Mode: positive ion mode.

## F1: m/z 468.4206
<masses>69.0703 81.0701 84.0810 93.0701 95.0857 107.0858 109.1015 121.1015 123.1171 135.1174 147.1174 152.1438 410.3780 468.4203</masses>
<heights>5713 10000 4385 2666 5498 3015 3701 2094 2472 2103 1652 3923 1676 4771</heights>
<annotation>"C5H9+" "C6H9+" "C5H10N+" "C7H9+" "C7H11+" "C8H11+" "C8H13+" "" "C9H15+" "C10H15+" "C11H15+" "C10H18N+" "C29H48N+ loss of C3H6O" "precursor"</annotation>
ID: Ion C32H54NO+, likely [M+H]+ of C32H53NO; structure open. Class: Prenol lipids. Retention time: 6.4 min.

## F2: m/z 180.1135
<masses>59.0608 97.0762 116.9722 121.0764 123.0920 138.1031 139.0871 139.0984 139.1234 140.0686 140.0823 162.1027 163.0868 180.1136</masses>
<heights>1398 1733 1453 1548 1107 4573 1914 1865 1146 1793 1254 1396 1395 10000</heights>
<annotation>"C2H7N2+" "C5H9N2+ loss of C4H5NO" "" "C7H9N2+ loss of C2H5NO" "C7H11N2+ loss of C2H3NO" "C7H12N3+ loss of C2H2O" "C7H11N2O+ loss of C2H3N" "" "" "" "C6H10N3O+ loss of C3H4" "C9H12N3+ loss of H2O" "C9H11N2O+ loss of NH3" "precursor"</annotation>
ID: Composition C9H14N3O+; not identified further. Retention time: 7.7 min.

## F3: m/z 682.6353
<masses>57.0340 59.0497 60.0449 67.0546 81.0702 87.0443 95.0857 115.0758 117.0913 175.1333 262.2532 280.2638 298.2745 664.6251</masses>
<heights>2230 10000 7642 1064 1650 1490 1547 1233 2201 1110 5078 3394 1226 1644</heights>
<annotation>"C3H5O+" "C3H7O+" "C2H6NO+" "C5H7+" "C6H9+" "C4H7O2+" "C7H11+" "C6H11O2+" "C6H13O2+" "C9H19O3+" "C18H32N+" "C18H34NO+" "C18H36NO2+" "C42H82NO4+ loss of H2O"</annotation>
ID: Ion C42H84NO5+, likely [M+H]+ of C42H83NO5; structure open. Retention time: 7.5 min.

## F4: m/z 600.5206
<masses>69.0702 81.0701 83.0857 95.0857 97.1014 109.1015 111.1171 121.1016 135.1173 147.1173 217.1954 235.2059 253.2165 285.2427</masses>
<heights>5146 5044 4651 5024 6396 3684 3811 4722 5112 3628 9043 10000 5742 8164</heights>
<annotation>"C5H9+" "C6H9+" "C6H11+" "C7H11+" "C7H13+" "C8H13+" "C8H15+" "" "C10H15+" "C11H15+" "C16H25+" "C16H27O+" "C16H29O2+" "C17H33O3+"</annotation>
ID: Ion C35H70NO6+, likely [M+NH4]+ of C35H66O6; structure open. Retention time: 6.0 min.

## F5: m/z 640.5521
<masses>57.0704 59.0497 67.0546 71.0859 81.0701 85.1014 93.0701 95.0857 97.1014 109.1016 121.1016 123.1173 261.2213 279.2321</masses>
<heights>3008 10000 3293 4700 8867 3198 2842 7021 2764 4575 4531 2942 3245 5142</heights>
<annotation>"C4H9+" "C3H7O+" "C5H7+" "C5H11+" "C6H9+" "C6H13+" "C7H9+" "C7H11+" "C7H13+" "C8H13+" "" "C9H15+" "C18H29O+" "C18H31O2+"</annotation>
ID: Level 4: C38H74NO6+. Retention time: 6.1 min.

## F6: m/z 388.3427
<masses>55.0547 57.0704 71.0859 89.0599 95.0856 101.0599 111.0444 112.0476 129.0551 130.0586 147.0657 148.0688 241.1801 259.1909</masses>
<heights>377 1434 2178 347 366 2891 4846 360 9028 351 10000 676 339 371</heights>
<annotation>"" "C4H9+ (*CCCC)" "C5H11+" "" "" "C5H9O2+" "C6H7O2+" "" "C6H9O3+" "" "C6H11O4+" "" "" ""</annotation>
ID: [M+NH4]+ of C22H42O4: Di(2-ethylhexyl) adipate, CCCCC(CC)COC(=O)CCCCC(=O)OCC(CC)CCCC. Class: Fatty Acyls. Retention time: 6.0 min.
Chance of each structure for C22H42O4 [M+NH4]+: 93% Di(2-ethylhexyl) adipate, CCCCC(CC)COC(=O)CCCCC(=O)OCC(CC)CCCC | 7% other

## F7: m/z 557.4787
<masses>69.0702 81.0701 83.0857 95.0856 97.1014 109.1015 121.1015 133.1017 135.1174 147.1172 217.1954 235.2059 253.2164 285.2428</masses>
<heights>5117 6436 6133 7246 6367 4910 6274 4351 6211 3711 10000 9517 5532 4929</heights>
<annotation>"C5H9+" "C6H9+" "C6H11+" "C7H11+" "C7H13+" "C8H13+" "" "C10H13+" "C10H15+" "C11H15+" "C16H25+" "C16H27O+" "C16H29O2+" "C17H33O3+"</annotation>
ID: Best formula C33H64O6 as [M+H]+; not identified further. Retention time: 6.0 min.

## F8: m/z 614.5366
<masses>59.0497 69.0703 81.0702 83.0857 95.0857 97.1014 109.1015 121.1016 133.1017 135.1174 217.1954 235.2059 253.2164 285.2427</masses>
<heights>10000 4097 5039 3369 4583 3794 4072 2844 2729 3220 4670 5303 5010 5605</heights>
<annotation>"C3H7O+" "C5H9+" "C6H9+" "C6H11+" "C7H11+" "C7H13+" "C8H13+" "" "C10H13+" "C10H15+" "C16H25+" "C16H27O+" "C16H29O2+" "C17H33O3+"</annotation>
ID: Ion C36H72NO6+, likely [M+NH4]+ of C36H68O6; structure open. Retention time: 6.0 min.

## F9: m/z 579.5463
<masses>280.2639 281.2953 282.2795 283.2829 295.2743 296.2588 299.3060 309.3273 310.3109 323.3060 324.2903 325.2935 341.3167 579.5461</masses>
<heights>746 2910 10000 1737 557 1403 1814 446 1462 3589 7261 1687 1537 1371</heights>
<annotation>"C18H34NO+" "C18H37N2+" "C18H36NO+" "" "C18H35N2O+" "C18H34NO2+" "C18H39N2O+" "C20H41N2+" "C20H40NO+" "C20H39N2O+" "C20H38NO2+" "" "C20H41N2O2+" "precursor"</annotation>
ID: Ion C36H71N2O3+, likely [M+H]+ of C36H70N2O3; structure open. Retention time: 6.7 min.
Chance of each structure for C36H70N2O3 [M+H]+: 13% CCCCCCCCCCCCCCCC(=O)NCCN(C(C)=O)C(=O)CCCCCCCCCCCCCCC (in silico) | 3% CCCCCCCCCCCCCCCC(=O)N(CCNC(C)=O)C(=O)CCCCCCCCCCCCCCC (in silico) | 84% other

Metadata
Sample origin: Mus musculus
Mass spectrometer: Q-Exactive
Preparation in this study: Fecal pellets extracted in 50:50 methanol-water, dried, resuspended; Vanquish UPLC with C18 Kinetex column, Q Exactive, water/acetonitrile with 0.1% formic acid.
Material: feces
Study: assorted dataset
Repository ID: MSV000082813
